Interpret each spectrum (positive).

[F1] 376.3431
{"mz": [359.316,341.306,285.274,267.268,95.087], "intensity": [686,999,53,213,31], "ann": ["C21H43O4+ (loss of NH3)","C21H41O3+ (loss of H2O + NH3)","","C18H35O+",""]}
Call: Ion C21H46NO4+, likely [M+NH4]+ of C21H42O4; structure open. Class: Glycerolipids. It comes off at 220 s.

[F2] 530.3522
{"mz": [530.349,513.411,513.331,495.400,433.363,257.266,256.265,201.021,121.064], "intensity": [999,20,89,9,12,16,15,167,266], "ann": ["C28H52NO6S+ (precursor)","","","","","","C16H34NO+","C8H9O4S+","C8H9O+"]}
Call: Ion C28H52NO6S+, likely [M+NH4]+ of C28H48O6S; structure open. It comes off at 221 s.
Structure candidates for C28H48O6S [M+NH4]+, most likely first: CCCCCCCCCCCCCCCCCCCC(=O)OCCc1ccc(OS(=O)(=O)O)cc1 (in silico): 0.21; none of these: 0.79

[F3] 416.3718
{"mz": [416.375,399.396,399.345,399.269,381.336,311.296,255.196,175.016,129.055,111.044,101.061,88.115,83.049], "intensity": [489,44,999,62,833,69,39,36,240,142,57,34,31], "ann": ["C24H50NO4+ (precursor)","","C24H47O4+ (loss of NH3)","","C24H45O3+ (loss of H2O + NH3)","C20H39O2+","","","C6H9O3+","C6H7O2+","","",""]}
Call: Ion C24H50NO4+, likely [M+NH4]+ of C24H46O4; structure open. It comes off at 235 s.

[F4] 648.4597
{"mz": [648.460,184.073], "intensity": [999,224], "ann": ["C34H67NO8P+ (precursor)","C5H15NO4P+"]}
Call: Lipid PC 26:1 (C34H66NO8P, [M+H]+); chains and positions are not fixed. It comes off at 240 s.

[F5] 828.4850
{"mz": [828.480,643.473,438.399,437.397,414.268,413.266,359.259], "intensity": [999,799,352,318,44,47,56], "ann": ["C46H71NO10P+ (precursor)","","","C28H53O3+","","","C23H35O3+"]}
Call: Level 3: PS 40:10 | C46H70NO10P | [M+H]+. It comes off at 242 s.

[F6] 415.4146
{"mz": [415.414,397.404,397.351,379.394,361.383,151.147,137.132,125.131,123.117,111.117,109.101,97.102,95.086,83.086,81.071,69.071,67.056], "intensity": [365,999,36,801,434,31,59,47,79,68,83,94,107,62,73,43,32], "ann": ["C26H55O3+ (precursor)","C26H53O2+ (loss of H2O)","","C26H51O+ (loss of 2 H2O)","C26H49+ (loss of 3 H2O)","","C10H17+","C9H17+","C9H15+","C8H15+","C8H13+","C7H13+","C7H11+","C6H11+","C6H9+","C5H9+",""]}
Call: Composition C26H55O3+; not identified further. Class: Fatty Acyls. It comes off at 245 s.

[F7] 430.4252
{"mz": [430.427,413.399,395.390,377.378,365.381,359.366], "intensity": [93,578,999,105,32,69], "ann": ["C26H56NO3+ (precursor)","C26H53O3+ (loss of NH3)","C26H51O2+ (loss of H2O + NH3)","C26H49O+ (loss of 2 H2O + NH3)","","C26H47+ (loss of H9NO3)"]}
Call: Composition C26H56NO3+; not identified further. Class: Fatty Acyls. It comes off at 245 s.

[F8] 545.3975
{"mz": [545.393,527.389,415.336,338.306,267.269,149.074], "intensity": [999,457,902,192,36,67], "ann": ["C29H57N2O5S+ (precursor)","C29H55N2O4S+ (loss of H2O)","","C21H40NO2+","","C5H13N2OS+"]}
Call: Ion C29H57N2O5S+, likely [M+H]+ of C29H56N2O5S; structure open. Class: Fatty Acyls. It comes off at 247 s.
Structure candidates for C29H56N2O5S [M+H]+, most likely first: CCCCCCCCCCCCCCCCCC(=O)SCCNC(=O)CCNC(=O)C(O)C(C)(C)CO (in silico): 0.17; none of these: 0.83

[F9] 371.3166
{"mz": [371.314,354.344,312.330,259.190,241.180,147.064,129.054,111.044,101.059,83.049,71.087,59.063,57.072,55.057], "intensity": [999,66,46,326,261,225,830,287,156,51,52,129,48,37], "ann": ["C22H43O4+ (precursor)","","","C14H27O4+","C14H25O3+","C6H11O4+","C6H9O3+","C6H7O2+","C5H9O2+","C5H7O+","","","",""]}
Call: Ion C22H43O4+, likely [M+H]+ of C22H42O4; structure open. Class: Fatty Acyls. It comes off at 250 s.
Structure candidates for C22H42O4 [M+H]+, most likely first: Di(2-ethylhexyl) adipate, CCCCC(CC)COC(=O)CCCCC(=O)OCC(CC)CCCC: 0.30; Dioctyl adipate, CCCCCCCCOC(=O)CCCCC(=O)OCCCCCCCC: 0.12; bis(6-methylheptyl) hexanedioate, CC(C)CCCCCOC(=O)CCCCC(=O)OCCCCCC(C)C: 0.04; none of these: 0.54

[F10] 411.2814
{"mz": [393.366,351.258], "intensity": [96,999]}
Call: Unknown. It comes off at 253 s.

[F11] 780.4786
{"mz": [762.497,595.526,595.473,311.260,184.073], "intensity": [53,39,999,81,70], "ann": ["","","","C19H35O3+",""]}
Call: Lipid: PS 36:6 (C42H70NO10P, [M+H]+). Sum composition; the individual chains are not resolved. It comes off at 260 s.

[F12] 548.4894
{"mz": [531.461,513.451,399.421,381.410,97.102], "intensity": [236,45,341,999,32], "ann": ["C31H63O6+ (loss of NH3)","C31H61O5+ (loss of H2O + NH3)","C26H55O2+","C26H53O+",""]}
Call: Best formula C31H62O6 as [M+NH4]+; not identified further. It comes off at 264 s.

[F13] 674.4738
{"mz": [674.473,657.530,657.464,639.489,467.375,184.073], "intensity": [999,11,7,7,7,195], "ann": ["C36H69NO8P+ (precursor)","","","","","C5H15NO4P+"]}
Call: PC 28:2, C36H68NO8P, [M+H]+; phosphatidylcholine by its class-specific fragments. It comes off at 265 s.

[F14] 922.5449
{"mz": [922.550,905.514,645.487], "intensity": [397,185,999], "ann": ["C49H81NO13P+ (precursor)","C49H78O13P+ (loss of NH3)",""]}
Call: Fragments are those of a phosphatidylinositol. Mass fits PI 40:9, C49H77O13P, as [M+NH4]+. Sum composition; the individual chains are not resolved. It comes off at 265 s.

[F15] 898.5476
{"mz": [898.550,881.517,621.487,337.277], "intensity": [296,239,999,62], "ann": ["C47H81NO13P+ (precursor)","C47H78O13P+ (loss of NH3)","",""]}
Call: Level 3: PI 38:7 | C47H77O13P | [M+NH4]+. It comes off at 268 s.

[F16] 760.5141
{"mz": [760.504,743.512,743.481,742.543,673.453,593.369,575.505,571.474,537.299,487.336,487.317,481.237,480.411,431.259,425.178,375.198,337.215,325.219,269.155,184.074], "intensity": [999,25,82,28,21,20,154,577,18,53,66,36,26,77,52,60,20,113,27,211], "ann": ["C40H75NO10P+ (precursor)","","C40H72O10P+ (loss of NH3)","","","","C37H67O4+","C37H63O4+","","C23H52O8P+","C26H48O6P+","","","","","","","","C18H21O2+","C5H15NO4P+"]}
Call: Composition C40H75NO10P+; not identified further. It comes off at 270 s.

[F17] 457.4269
{"mz": [457.424,439.415,421.404,397.292,379.392,361.384,111.116,97.101,83.086], "intensity": [158,999,716,31,57,96,31,47,35], "ann": ["C28H57O4+ (precursor)","C28H55O3+ (loss of H2O)","C28H53O2+ (loss of 2 H2O)","","C26H51O+ (loss of C2H6O3)","C26H49+ (loss of C2H8O4)","","C7H13+",""]}
Call: Composition C28H57O4+; not identified further. Class: Fatty Acyls. It comes off at 271 s.

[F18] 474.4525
{"mz": [457.423,439.415,421.404,379.395,361.385,97.102], "intensity": [334,999,546,55,75,39], "ann": ["C28H57O4+ (loss of NH3)","C28H55O3+ (loss of H2O + NH3)","C28H53O2+ (loss of 2 H2O + NH3)","C26H51O+ (loss of C2H9NO3)","C26H49+",""]}
Call: Ion C28H60NO4+, likely [M+NH4]+ of C28H56O4; structure open. Class: Fatty Acyls. It comes off at 274 s.

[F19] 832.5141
{"mz": [832.513,647.504,361.274], "intensity": [560,999,121], "ann": ["C46H75NO10P+ (precursor)","","C23H37O3+"]}
Call: Fragments are those of a phosphatidylserine. Mass fits PS 40:8, C46H74NO10P, as [M+H]+. It comes off at 290 s.

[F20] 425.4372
{"mz": [425.437,408.444,408.415,408.339,407.424,393.353,389.415,319.333,139.145,137.131,125.132,123.117,111.117,109.104,97.101,95.086,83.087,81.069,71.085,69.071,67.054,57.075], "intensity": [999,25,22,49,419,22,312,20,37,63,38,69,75,66,84,84,33,48,29,31,23,19], "ann": ["C28H57O2+ (precursor)","","","","C28H55O+ (loss of H2O)","","C28H53+ (loss of 2 H2O)","","","C10H17+","C9H17+","C9H15+","C8H15+","","C7H13+","C7H11+","","C6H9+","C5H11+","C5H9+","C5H7+",""]}
Call: Composition C28H57O2+; not identified further. It comes off at 292 s.

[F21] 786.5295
{"mz": [769.497,601.513,597.485,311.258,184.072], "intensity": [121,290,999,58,102], "ann": ["C42H74O10P+ (loss of NH3)","","","C19H35O3+",""]}
Call: Lipid: PG 36:5 (C42H73O10P, [M+NH4]+). Sum composition; the individual chains are not resolved. It comes off at 293 s.

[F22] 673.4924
{"mz": [655.540,655.486,532.474,514.463,206.189,184.074], "intensity": [38,275,131,655,131,999], "ann": ["","","C34H62NO3+","C34H60NO2+","C14H24N+","C5H15NO4P+"]}
Call: Composition C36H70N2O7P+; not identified further. Class: Organic phosphoric acids and derivatives. It comes off at 295 s.

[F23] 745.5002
{"mz": [745.504,727.581,727.473,604.531,573.488,467.432,466.430,465.430,184.074], "intensity": [236,70,31,65,999,153,144,104,164], "ann": ["C40H74O10P+ (precursor)","","","","C37H65O4+","","","C30H57O3+","C9H12O4+•"]}
Call: Tentative composition C40H74O10P+. It comes off at 295 s.

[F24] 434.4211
{"mz": [434.421,417.394,399.383,325.346,307.335,111.117,97.101,75.046,57.035], "intensity": [818,616,999,43,36,31,44,104,52], "ann": ["C25H56NO4+ (precursor)","C25H53O4+ (loss of NH3)","C25H51O3+ (loss of H2O + NH3)","C22H45O+","","","C7H13+","",""]}
Call: Ion C25H56NO4+, likely [M+NH4]+ of C25H52O4; structure open. It comes off at 296 s.
Structure candidates for C25H52O4 [M+NH4]+, most likely first: 3-[(2R)-2-hydroxydocosoxy]propane-1,2-diol, CCCCCCCCCCCCCCCCCCCCC(O)COCC(O)CO: 0.45; none of these: 0.55

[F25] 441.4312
{"mz": [441.430,423.420,405.411,387.396], "intensity": [335,999,125,68], "ann": ["C28H57O3+ (precursor)","C28H55O2+ (loss of H2O)","C28H53O+ (loss of 2 H2O)","C28H51+ (loss of 3 H2O)"]}
Call: Composition C28H57O3+; not identified further. It comes off at 297 s.

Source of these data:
Sample origin: Aedes albopictus
Study design: Aedes albopictus were reared under short-day (diapause-inducing) or long-day (diapause-averting) photoperiod. Eggs were snap-frozen 11 days after oviposition. The study compares metabolomic and lipidomic profiles of diapausing and non-diapausing eggs.
Run details: method: QTOF positive mode; material: eggs; time: 11 days post-oviposition; treatment: long day photoperiod (16h light:8h dark), non-diapause
Data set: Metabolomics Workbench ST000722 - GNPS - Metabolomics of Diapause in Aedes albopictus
Keywords: Metabolomics Workbench, ST000722, MS analysis
